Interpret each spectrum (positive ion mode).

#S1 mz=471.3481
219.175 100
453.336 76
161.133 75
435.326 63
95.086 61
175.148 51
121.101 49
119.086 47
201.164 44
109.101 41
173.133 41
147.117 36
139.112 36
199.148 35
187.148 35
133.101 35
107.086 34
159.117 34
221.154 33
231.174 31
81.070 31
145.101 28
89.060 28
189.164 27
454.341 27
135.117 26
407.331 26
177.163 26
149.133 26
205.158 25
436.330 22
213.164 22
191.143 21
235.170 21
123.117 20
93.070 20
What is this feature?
Level 3: C30H46O4 | [M+H]+ | C=C(C)C1CCC2(C(=O)O)CCC3(C)C(CCC4C5(C)CCC(=O)C(C)(C)C5C(O)CC43C)C12 or isomer. Belongs to Lipids and lipid-like molecules / Prenol lipids. RT = 5.4 min.
Annotated peaks: 81.070: C6H9+; 93.070: C7H9+; 95.086: C7H11+; 107.086: C8H11+; 109.101: C8H13+; 119.086: C9H11+; 121.101: C9H13+; 123.117: C9H15+; 133.101: C10H13+; 135.117: C10H15+; 145.101: C11H13+; 147.117: C11H15+; 149.133: C11H17+; 159.117: C12H15+; 161.133: C12H17+; 173.133: C13H17+; 175.148: C13H19+; 177.163: C13H21+; 187.148: C14H19+; 189.164: C14H21+; 199.148: C15H19+; 201.164: C15H21+; 205.158: C14H21O+; 213.164: C16H21+; 219.175: C15H23O+; 231.174: C16H23O+; 407.331: C29H43O+ (loss of CH2O2 + H2O); 435.326: C30H43O2+ (loss of 2 H2O); 453.336: C30H45O3+ (loss of H2O)

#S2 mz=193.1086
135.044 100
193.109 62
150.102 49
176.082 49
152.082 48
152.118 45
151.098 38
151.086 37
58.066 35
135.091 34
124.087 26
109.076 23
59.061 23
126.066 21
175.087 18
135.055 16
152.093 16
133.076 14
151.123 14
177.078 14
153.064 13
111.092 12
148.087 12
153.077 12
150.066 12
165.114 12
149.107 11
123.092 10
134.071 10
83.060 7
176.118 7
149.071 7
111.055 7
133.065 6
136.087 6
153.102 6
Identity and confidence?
Best ion formula, uncertain: C9H13N4O+. Another ion of the same compound would help confirm this. RT = 7.4 min.
Annotated peaks: 58.066: C3H8N+ (loss of C6H5N3O); 59.061: C2H7N2+ (loss of C7H6N2O); 83.060: C4H7N2+ (loss of C5H6N2O); 109.076: C6H9N2+ (loss of C3H4N2O); 111.055: C5H7N2O+ (loss of C4H6N2); 111.092: C6H11N2+ (loss of C3H2N2O); 123.092: C7H11N2+ (loss of C2H2N2O); 124.087: C6H10N3+ (loss of C3H3NO); 126.066: C5H8N3O+ (loss of C4H5N); 133.076: C8H9N2+ (loss of CH4N2O); 134.071: C7H8N3+ (loss of C2H5NO); 135.044: C6H5N3O+•; 135.055: C7H7N2O+ (loss of C2H6N2); 135.091: C8H11N2+ (loss of CH2N2O); 136.087: C7H10N3+ (loss of C2H3NO); 148.087: C8H10N3+ (loss of CH3NO); 149.071: C8H9N2O+ (loss of CH4N2); 150.066: C7H8N3O+ (loss of C2H5N); 150.102: C8H12N3+ (loss of HNCO); 151.086: C8H11N2O+ (loss of CH2N2); 151.098: C7H11N4+ (loss of C2H2O); 152.082: C7H10N3O+ (loss of C2H3N); 153.077: C6H9N4O+ (loss of C3H4); 153.102: C8H13N2O+ (loss of CN2); 165.114: C8H13N4+ (loss of CO); 176.082: C9H10N3O+ (loss of NH3); 177.078: C8H9N4O+ (loss of CH4); 193.109: C9H13N4O+ (precursor)

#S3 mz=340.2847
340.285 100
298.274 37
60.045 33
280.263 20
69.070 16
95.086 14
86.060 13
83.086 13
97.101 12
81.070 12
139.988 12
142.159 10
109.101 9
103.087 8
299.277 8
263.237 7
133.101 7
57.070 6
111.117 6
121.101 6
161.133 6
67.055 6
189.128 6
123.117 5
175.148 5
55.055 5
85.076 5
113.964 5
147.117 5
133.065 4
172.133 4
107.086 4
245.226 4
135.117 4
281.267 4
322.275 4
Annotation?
C20H38NO3+; most likely C20H37NO3 as [M+H]+. No structure assigned. Class: Fatty Acyls. RT = 5.5 min.
Annotated peaks: 55.055: C4H7+; 57.070: C4H9+; 60.045: C2H6NO+; 67.055: C5H7+; 69.070: C5H9+; 81.070: C6H9+; 83.086: C6H11+; 86.060: C4H8NO+; 95.086: C7H11+; 97.101: C7H13+; 107.086: C8H11+; 109.101: C8H13+; 111.117: C8H15+; 121.101: C9H13+; 123.117: C9H15+; 133.065: C9H9O+; 133.101: C10H13+; 135.117: C10H15+; 142.159: C9H20N+ (loss of C11H18O3); 147.117: C11H15+ (loss of C9H23NO3); 161.133: C12H17+ (loss of C8H21NO3); 172.133: C9H18NO2+ (loss of C11H20O); 175.148: C13H19+ (loss of C7H19NO3); 245.226: C18H29+ (loss of C2H9NO3); 263.237: C18H31O+ (loss of C2H7NO2); 280.263: C18H34NO+ (loss of C2H4O2); 298.274: C18H36NO2+ (loss of C2H2O); 322.275: C20H36NO2+ (loss of H2O); 340.285: C20H38NO3+ (precursor)

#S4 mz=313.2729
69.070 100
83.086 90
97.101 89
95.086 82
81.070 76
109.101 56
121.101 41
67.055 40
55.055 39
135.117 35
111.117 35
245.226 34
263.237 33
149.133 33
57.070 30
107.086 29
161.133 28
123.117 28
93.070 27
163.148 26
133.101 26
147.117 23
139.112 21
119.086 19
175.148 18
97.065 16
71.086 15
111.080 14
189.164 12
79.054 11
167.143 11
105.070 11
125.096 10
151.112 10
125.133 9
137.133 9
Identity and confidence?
The ion is C19H37O3+. Class: Fatty Acyls. RT = 5.5 min.
Annotated peaks: 55.055: C4H7+; 57.070: C4H9+; 67.055: C5H7+; 69.070: C5H9+; 71.086: C5H11+; 79.054: C6H7+; 81.070: C6H9+; 83.086: C6H11+; 93.070: C7H9+; 95.086: C7H11+; 97.065: C6H9O+; 97.101: C7H13+; 105.070: C8H9+; 107.086: C8H11+; 109.101: C8H13+; 111.080: C7H11O+; 111.117: C8H15+; 119.086: C9H11+ (loss of C10H26O3); 121.101: C9H13+ (loss of C10H24O3); 123.117: C9H15+ (loss of C10H22O3); 125.096: C8H13O+ (loss of C11H24O2); 125.133: C9H17+ (loss of C10H20O3); 133.101: C10H13+ (loss of C9H24O3); 135.117: C10H15+ (loss of C9H22O3); 137.133: C10H17+ (loss of C9H20O3); 139.112: C9H15O+ (loss of C10H22O2); 147.117: C11H15+ (loss of C8H22O3); 149.133: C11H17+ (loss of C8H20O3); 151.112: C10H15O+ (loss of C9H22O2); 161.133: C12H17+ (loss of C7H20O3); 163.148: C12H19+ (loss of C7H18O3); 167.143: C11H19O+ (loss of C8H18O2); 245.226: C18H29+ (loss of CH8O3); 263.237: C18H31O+ (loss of CH6O2)

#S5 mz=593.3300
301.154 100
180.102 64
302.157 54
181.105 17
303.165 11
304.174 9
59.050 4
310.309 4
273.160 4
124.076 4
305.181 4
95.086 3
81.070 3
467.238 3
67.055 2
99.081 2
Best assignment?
The ion is C33H45N4O6+. Class: Tetrapyrroles and derivatives. RT = 5.3 min.
Annotated peaks: 59.050: C3H7O+; 180.102: C10H14NO2+; 301.154: C17H21N2O3+; 302.157: C12H22N4O5+•; 303.165: C12H23N4O5+

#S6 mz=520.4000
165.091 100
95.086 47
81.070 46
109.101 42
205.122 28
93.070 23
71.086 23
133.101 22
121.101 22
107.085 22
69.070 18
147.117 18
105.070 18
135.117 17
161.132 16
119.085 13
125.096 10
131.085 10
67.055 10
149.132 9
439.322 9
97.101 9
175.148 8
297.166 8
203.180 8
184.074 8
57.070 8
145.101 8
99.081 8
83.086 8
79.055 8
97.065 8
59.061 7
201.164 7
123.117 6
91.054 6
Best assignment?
Best ion formula, uncertain: C31H54NO5+. RT = 5.3 min.
Annotated peaks: 57.070: C4H9+; 67.055: C5H7+; 69.070: C5H9+; 71.086: C5H11+; 79.055: C6H7+; 81.070: C6H9+; 83.086: C6H11+; 91.054: C7H7+; 93.070: C7H9+; 95.086: C7H11+; 97.065: C6H9O+; 97.101: C7H13+; 99.081: C6H11O+; 105.070: C8H9+; 107.085: C8H11+; 109.101: C8H13+; 119.085: C9H11+; 121.101: C9H13+; 123.117: C9H15+; 125.096: C8H13O+; 131.085: C10H11+; 133.101: C10H13+; 135.117: C10H15+; 145.101: C11H13+; 147.117: C11H15+; 149.132: C11H17+; 161.132: C12H17+; 165.091: C10H13O2+; 175.148: C13H19+; 201.164: C15H21+; 203.180: C15H23+; 205.122: C13H17O2+; 439.322: C29H43O3+ (loss of C2H11NO2)

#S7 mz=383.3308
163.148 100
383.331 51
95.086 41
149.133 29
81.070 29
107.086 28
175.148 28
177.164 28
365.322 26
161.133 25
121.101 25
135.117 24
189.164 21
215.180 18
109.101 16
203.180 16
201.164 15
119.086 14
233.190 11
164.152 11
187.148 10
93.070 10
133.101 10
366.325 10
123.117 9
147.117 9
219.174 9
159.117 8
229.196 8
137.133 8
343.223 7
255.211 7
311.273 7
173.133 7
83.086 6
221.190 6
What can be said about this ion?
The ion is C27H43O+. Class: Steroids and steroid derivatives. RT = 5.5 min.
Annotated peaks: 81.070: C6H9+; 83.086: C6H11+; 93.070: C7H9+; 95.086: C7H11+; 107.086: C8H11+; 109.101: C8H13+; 119.086: C9H11+; 121.101: C9H13+; 123.117: C9H15+; 133.101: C10H13+; 135.117: C10H15+; 137.133: C10H17+; 147.117: C11H15+; 149.133: C11H17+; 159.117: C12H15+; 161.133: C12H17+; 163.148: C12H19+; 173.133: C13H17+; 175.148: C13H19+; 177.164: C13H21+; 187.148: C14H19+ (loss of C13H24O); 189.164: C14H21+ (loss of C13H22O); 201.164: C15H21+ (loss of C12H22O); 203.180: C15H23+ (loss of C12H20O); 215.180: C16H23+ (loss of C11H20O); 219.174: C15H23O+ (loss of C12H20); 221.190: C15H25O+ (loss of C12H18); 229.196: C17H25+ (loss of C10H18O); 233.190: C16H25O+ (loss of C11H18); 255.211: C19H27+ (loss of C8H16O); 311.273: C23H35+ (loss of C4H8O); 365.322: C27H41+ (loss of H2O); 383.331: C27H43O+ (precursor)

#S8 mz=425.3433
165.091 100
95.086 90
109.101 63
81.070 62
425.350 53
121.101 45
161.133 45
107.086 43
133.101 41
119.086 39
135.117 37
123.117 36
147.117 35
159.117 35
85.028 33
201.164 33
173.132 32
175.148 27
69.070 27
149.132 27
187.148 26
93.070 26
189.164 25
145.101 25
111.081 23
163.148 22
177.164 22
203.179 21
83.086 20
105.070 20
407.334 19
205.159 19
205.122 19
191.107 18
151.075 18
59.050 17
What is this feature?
The ion is C29H45O2+. RT = 5.3 min.
Annotated peaks: 59.050: C3H7O+; 69.070: C5H9+; 81.070: C6H9+; 83.086: C6H11+; 85.028: C4H5O2+; 93.070: C7H9+; 95.086: C7H11+; 105.070: C8H9+; 107.086: C8H11+; 109.101: C8H13+; 111.081: C7H11O+; 119.086: C9H11+; 121.101: C9H13+; 123.117: C9H15+; 133.101: C10H13+; 135.117: C10H15+; 145.101: C11H13+; 147.117: C11H15+; 149.132: C11H17+; 151.075: C9H11O2+; 159.117: C12H15+; 161.133: C12H17+; 163.148: C12H19+; 165.091: C10H13O2+; 173.132: C13H17+; 175.148: C13H19+; 177.164: C13H21+; 187.148: C14H19+; 189.164: C14H21+; 191.107: C12H15O2+; 201.164: C15H21+; 203.179: C15H23+; 205.122: C13H17O2+; 205.159: C14H21O+; 407.334: C29H43O+ (loss of H2O)

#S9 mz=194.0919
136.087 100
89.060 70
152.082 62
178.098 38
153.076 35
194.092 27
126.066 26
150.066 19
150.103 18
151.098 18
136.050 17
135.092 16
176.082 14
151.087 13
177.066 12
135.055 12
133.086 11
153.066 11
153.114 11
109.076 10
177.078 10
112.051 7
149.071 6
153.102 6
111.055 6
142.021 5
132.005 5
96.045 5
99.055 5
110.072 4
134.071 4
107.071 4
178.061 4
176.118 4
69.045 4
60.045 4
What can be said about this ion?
The ion is C9H12N3O2+. RT = 6.9 min.
Annotated peaks: 96.045: C5H6NO+ (loss of C4H6N2O); 99.055: C4H7N2O+ (loss of C5H5NO); 109.076: C6H9N2+ (loss of C3H3NO2); 110.072: C5H8N3+ (loss of C4H4O2); 111.055: C5H7N2O+ (loss of C4H5NO); 112.051: C4H6N3O+ (loss of C5H6O); 126.066: C5H8N3O+ (loss of C4H4O); 134.071: C7H8N3+ (loss of C2H4O2); 135.055: C7H7N2O+ (loss of C2H5NO); 135.092: C8H11N2+ (loss of CHNO2); 136.050: C6H6N3O+ (loss of C3H6O); 136.087: C7H10N3+ (loss of C2H2O2); 149.071: C8H9N2O+ (loss of CH3NO); 150.066: C7H8N3O+ (loss of C2H4O); 150.103: C8H12N3+ (loss of CO2); 151.087: C8H11N2O+ (loss of HNCO); 152.082: C7H10N3O+ (loss of C2H2O); 153.066: C7H9N2O2+ (loss of C2H3N); 176.082: C9H10N3O+ (loss of H2O); 177.066: C9H9N2O2+ (loss of NH3); 178.061: C8H8N3O2+ (loss of CH4); 194.092: C9H12N3O2+ (precursor)

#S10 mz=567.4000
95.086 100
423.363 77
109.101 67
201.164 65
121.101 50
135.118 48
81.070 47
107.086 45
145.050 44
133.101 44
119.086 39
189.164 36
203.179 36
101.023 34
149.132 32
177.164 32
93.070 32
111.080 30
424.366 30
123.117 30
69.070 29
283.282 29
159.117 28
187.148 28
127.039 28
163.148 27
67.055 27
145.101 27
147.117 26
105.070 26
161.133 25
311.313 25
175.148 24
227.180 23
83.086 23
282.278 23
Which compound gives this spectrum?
The ion is C36H55O5+. Class: Prenol lipids. RT = 5.6 min.
Annotated peaks: 67.055: C5H7+; 69.070: C5H9+; 81.070: C6H9+; 83.086: C6H11+; 93.070: C7H9+; 95.086: C7H11+; 101.023: C4H5O3+; 105.070: C8H9+; 107.086: C8H11+; 109.101: C8H13+; 111.080: C7H11O+; 119.086: C9H11+; 121.101: C9H13+; 123.117: C9H15+; 127.039: C6H7O3+; 133.101: C10H13+; 135.118: C10H15+; 145.050: C6H9O4+; 145.101: C11H13+; 147.117: C11H15+; 149.132: C11H17+; 159.117: C12H15+; 161.133: C12H17+; 163.148: C12H19+; 175.148: C13H19+; 177.164: C13H21+; 187.148: C14H19+; 189.164: C14H21+; 201.164: C15H21+; 203.179: C15H23+; 227.180: C17H23+; 423.363: C30H47O+ (loss of C6H8O4)

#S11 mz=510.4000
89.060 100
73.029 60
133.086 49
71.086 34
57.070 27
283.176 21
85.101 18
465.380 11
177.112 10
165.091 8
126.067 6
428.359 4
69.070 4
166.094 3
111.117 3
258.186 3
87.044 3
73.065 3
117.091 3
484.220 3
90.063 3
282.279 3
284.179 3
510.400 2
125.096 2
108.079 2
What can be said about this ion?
C26H56NO8+; most likely C26H52O8 as [M+NH4]+. No structure assigned. Class: Carboxylic acids and derivatives. RT = 5.7 min.
Annotated peaks: 57.070: C4H9+; 71.086: C5H11+; 73.029: C3H5O2+; 85.101: C6H13+; 89.060: C4H9O2+; 133.086: C6H13O3+; 165.091: C10H13O2+; 177.112: C8H17O4+; 283.176: C12H27O7+; 465.380: C25H53O7+ (loss of CH3NO); 510.400: C26H56NO8+ (precursor)
Ranked candidates for C26H52O8 [M+NH4]+: CCCCCCCCCCCCCOCCOCCOCCOCCOCCOCCOC=O (in silico): 5%; CCCCCCCCCCCCCC(=O)OCCOCCOCCOCCOCCOCCO: 5%; none of these: 90%

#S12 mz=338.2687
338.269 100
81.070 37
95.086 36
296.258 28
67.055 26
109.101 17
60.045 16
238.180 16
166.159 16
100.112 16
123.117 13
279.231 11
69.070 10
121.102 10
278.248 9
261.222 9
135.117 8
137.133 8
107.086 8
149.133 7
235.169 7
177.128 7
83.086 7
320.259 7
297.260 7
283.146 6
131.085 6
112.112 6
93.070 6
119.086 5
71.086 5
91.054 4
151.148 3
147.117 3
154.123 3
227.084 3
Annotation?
The ion is C20H36NO3+. RT = 5.4 min.
Annotated peaks: 60.045: C2H6NO+; 67.055: C5H7+; 69.070: C5H9+; 71.086: C5H11+; 81.070: C6H9+; 83.086: C6H11+; 91.054: C7H7+; 93.070: C7H9+; 95.086: C7H11+; 100.112: C6H14N+; 107.086: C8H11+; 109.101: C8H13+; 112.112: C7H14N+; 119.086: C9H11+; 121.102: C9H13+; 123.117: C9H15+; 131.085: C10H11+; 135.117: C10H15+; 137.133: C10H17+; 147.117: C11H15+ (loss of C9H21NO3); 149.133: C11H17+ (loss of C9H19NO3); 151.148: C11H19+ (loss of C9H17NO3); 154.123: C9H16NO+ (loss of C11H20O2); 166.159: C11H20N+ (loss of C9H16O3); 177.128: C12H17O+ (loss of C8H19NO2); 235.169: C15H23O2+ (loss of C5H13NO); 238.180: C14H24NO2+ (loss of C6H12O); 261.222: C18H29O+ (loss of C2H7NO2); 278.248: C18H32NO+ (loss of C2H4O2); 279.231: C18H31O2+ (loss of C2H5NO); 296.258: C18H34NO2+ (loss of C2H2O); 320.259: C20H34NO2+ (loss of H2O); 338.269: C20H36NO3+ (precursor)

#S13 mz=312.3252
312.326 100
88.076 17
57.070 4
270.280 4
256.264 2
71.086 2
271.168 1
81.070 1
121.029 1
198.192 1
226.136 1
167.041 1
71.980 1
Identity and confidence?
C20H42NO+; most likely C20H41NO as [M+H]+. No structure assigned. RT = 5.9 min.
Annotated peaks: 57.070: C4H9+; 71.086: C5H11+; 81.070: C6H9+; 88.076: C4H10NO+; 256.264: C16H34NO+ (loss of C4H8); 270.280: C17H36NO+ (loss of C3H6); 312.326: C20H42NO+ (precursor)
Ranked candidates for C20H41NO [M+H]+: N-hexadecylbutanamide, CCCCCCCCCCCCCCCCNC(=O)CCC: 35%; N-hexadecyl-2-methylpropanamide, CCCCCCCCCCCCCCCCNC(=O)C(C)C: 4%; none of these: 61%

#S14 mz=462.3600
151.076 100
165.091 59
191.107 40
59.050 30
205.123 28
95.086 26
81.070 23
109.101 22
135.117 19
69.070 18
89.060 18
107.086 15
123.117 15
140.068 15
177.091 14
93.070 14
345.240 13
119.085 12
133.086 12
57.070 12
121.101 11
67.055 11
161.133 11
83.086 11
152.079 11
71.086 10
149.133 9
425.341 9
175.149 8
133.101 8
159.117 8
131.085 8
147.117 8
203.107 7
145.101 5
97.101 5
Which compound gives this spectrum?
C28H48NO4+; most likely C28H44O4 as [M+NH4]+. No structure assigned. Class: Prenol lipids. RT = 5.4 min.
Annotated peaks: 57.070: C4H9+; 59.050: C3H7O+; 67.055: C5H7+; 69.070: C5H9+; 71.086: C5H11+; 81.070: C6H9+; 83.086: C6H11+; 93.070: C7H9+; 95.086: C7H11+; 97.101: C7H13+; 107.086: C8H11+; 109.101: C8H13+; 119.085: C9H11+; 121.101: C9H13+; 123.117: C9H15+; 131.085: C10H11+; 133.101: C10H13+; 135.117: C10H15+; 145.101: C11H13+; 147.117: C11H15+; 149.133: C11H17+; 151.076: C9H11O2+; 159.117: C12H15+; 161.133: C12H17+; 165.091: C10H13O2+; 175.149: C13H19+; 177.091: C11H13O2+; 191.107: C12H15O2+; 203.107: C13H15O2+; 205.123: C13H17O2+
Ranked candidates for C28H44O4 [M+NH4]+: COc1cc(C)c(O)c(CC=C(C)CCC=C(C)CCC(O)C(C)(O)CCC=C(C)C)c1: 9%; COc1cc(C)c(O)c(CC=C(C)CC(O)C=C(C)CCC=C(C)C(O)CCC(C)C)c1: 5%; CC(=CCCC1(C)CCc2cc(O)c(C)c(C)c2O1)CCC=C(C)CCC(O)C(C)(C)O (in silico): 5%; none of these: 81%

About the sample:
Species: Mus musculus
MS platform: Q Exactive
Study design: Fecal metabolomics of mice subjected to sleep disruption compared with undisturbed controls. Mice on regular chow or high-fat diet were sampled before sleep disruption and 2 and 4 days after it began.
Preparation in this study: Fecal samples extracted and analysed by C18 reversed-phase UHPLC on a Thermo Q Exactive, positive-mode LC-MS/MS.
Sample metadata: method: C18 RP UHPLC, Q Exactive, positive mode; time: day 4 of sleep disruption; medium: regular chow diet; strain: C57BL/6N; treatment: sleep disruption; latitude and longitude as deposited: 42.06 N, 87.67 W; material: feces
Title: ONR MouseStudy
